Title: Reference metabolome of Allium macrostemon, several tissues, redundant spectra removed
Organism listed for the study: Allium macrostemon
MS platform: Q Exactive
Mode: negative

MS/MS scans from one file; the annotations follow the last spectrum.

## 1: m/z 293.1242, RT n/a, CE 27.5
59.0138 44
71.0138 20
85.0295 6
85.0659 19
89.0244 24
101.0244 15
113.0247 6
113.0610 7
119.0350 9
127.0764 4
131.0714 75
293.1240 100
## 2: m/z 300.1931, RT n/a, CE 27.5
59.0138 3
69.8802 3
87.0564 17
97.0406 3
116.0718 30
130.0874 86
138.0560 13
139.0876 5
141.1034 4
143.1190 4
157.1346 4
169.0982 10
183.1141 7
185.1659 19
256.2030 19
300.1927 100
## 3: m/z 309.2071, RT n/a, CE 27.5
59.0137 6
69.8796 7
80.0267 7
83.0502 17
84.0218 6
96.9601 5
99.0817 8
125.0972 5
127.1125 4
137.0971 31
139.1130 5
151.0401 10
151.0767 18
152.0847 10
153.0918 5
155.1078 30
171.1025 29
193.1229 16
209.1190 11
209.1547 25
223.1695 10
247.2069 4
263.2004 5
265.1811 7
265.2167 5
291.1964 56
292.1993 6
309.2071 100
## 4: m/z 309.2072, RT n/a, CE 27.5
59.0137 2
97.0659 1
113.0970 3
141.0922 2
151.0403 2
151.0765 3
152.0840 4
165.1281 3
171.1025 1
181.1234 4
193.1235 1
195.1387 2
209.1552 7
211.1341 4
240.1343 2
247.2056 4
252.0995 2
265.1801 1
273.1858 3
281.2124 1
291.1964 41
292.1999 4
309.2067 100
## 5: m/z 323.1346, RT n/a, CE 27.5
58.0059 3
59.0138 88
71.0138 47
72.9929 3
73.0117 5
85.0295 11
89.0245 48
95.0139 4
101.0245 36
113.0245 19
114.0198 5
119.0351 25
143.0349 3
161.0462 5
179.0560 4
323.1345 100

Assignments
1 (293.1242): C12H21O8-; most likely C12H22O8 as [M-H]-. No structure assigned. (p = 0.99).
Peak assignments: 59.0138: C2H3O2- | 71.0138: C3H3O2- | 85.0295: C4H5O2- | 85.0659: C5H9O- | 89.0244: C3H5O3- | 101.0244: C4H5O3- | 113.0247: C5H5O3- | 113.0610: C6H9O2- | 119.0350: C4H7O4- | 127.0764: C7H11O2- | 131.0714: C6H11O3- | 293.1240: C12H21O8- precursor
2 (300.1931): C14H26N3O4-; most likely C14H27N3O4 as [M-H]-. No structure assigned. (p = 0.97).
Chance of each structure for C14H27N3O4 [M-H]-: Ala-Val-Leu, CC(C)CC(NC(=O)C(NC(=O)C(C)N)C(C)C)C(=O)O (23%) | Ala-Val-Ile, CCC(C)C(NC(=O)C(NC(=O)C(C)N)C(C)C)C(=O)O (17%) | none of these (60%)
Peak assignments: 87.0564: C3H7N2O- | 116.0718: C5H10NO2- | 130.0874: C6H12NO2- | 138.0560: C7H8NO2- | 139.0876: C7H11N2O- | 141.1034: C7H13N2O- | 143.1190: C7H15N2O- | 157.1346: C8H17N2O- | 169.0982: C8H13N2O2- | 183.1141: C9H15N2O2- | 185.1659: C10H21N2O- | 256.2030: C13H26N3O2- (loss of CO2) | 300.1927: C14H26N3O4- precursor
3 (309.2071): Ion formula C18H29O4-; adduct and structure open.
Peak assignments: 59.0137: C2H3O2- | 80.0267: C5H4O-• | 83.0502: C5H7O- | 99.0817: C6H11O- | 125.0972: C8H13O- | 127.1125: C8H15O- | 137.0971: C9H13O- | 139.1130: C9H15O- | 151.0401: C8H7O3- | 151.0767: C9H11O2- | 152.0847: C9H12O2-• | 153.0918: C9H13O2- | 155.1078: C9H15O2- | 171.1025: C9H15O3- | 193.1229: C12H17O2- | 209.1190: C12H17O3- | 209.1547: C13H21O2- | 247.2069: C17H27O- (loss of CH2O3) | 265.1811: C16H25O3- (loss of C2H4O) | 265.2167: C17H29O2- (loss of CO2) | 291.1964: C18H27O3- (loss of H2O) | 309.2071: C18H29O4- precursor
4 (309.2072): Ion formula C18H29O4-; adduct and structure open.
Peak assignments: 59.0137: C2H3O2- | 113.0970: C7H13O- | 141.0922: C8H13O2- | 151.0403: C8H7O3- | 151.0765: C9H11O2- | 165.1281: C11H17O- | 181.1234: C11H17O2- | 195.1387: C12H19O2- | 209.1552: C13H21O2- | 211.1341: C12H19O3- (loss of C6H10O) | 273.1858: C18H25O2- (loss of 2 H2O) | 291.1964: C18H27O3- (loss of H2O) | 309.2067: C18H29O4- precursor
5 (323.1346): Ion formula C13H23O9-; adduct and structure open. (p = 1.00).
Peak assignments: 59.0138: C2H3O2- | 71.0138: C3H3O2- | 85.0295: C4H5O2- | 89.0245: C3H5O3- | 95.0139: C5H3O2- | 101.0245: C4H5O3- | 113.0245: C5H5O3- | 119.0351: C4H7O4- | 161.0462: C6H9O5- | 179.0560: C6H11O6- | 323.1345: C13H23O9- precursor
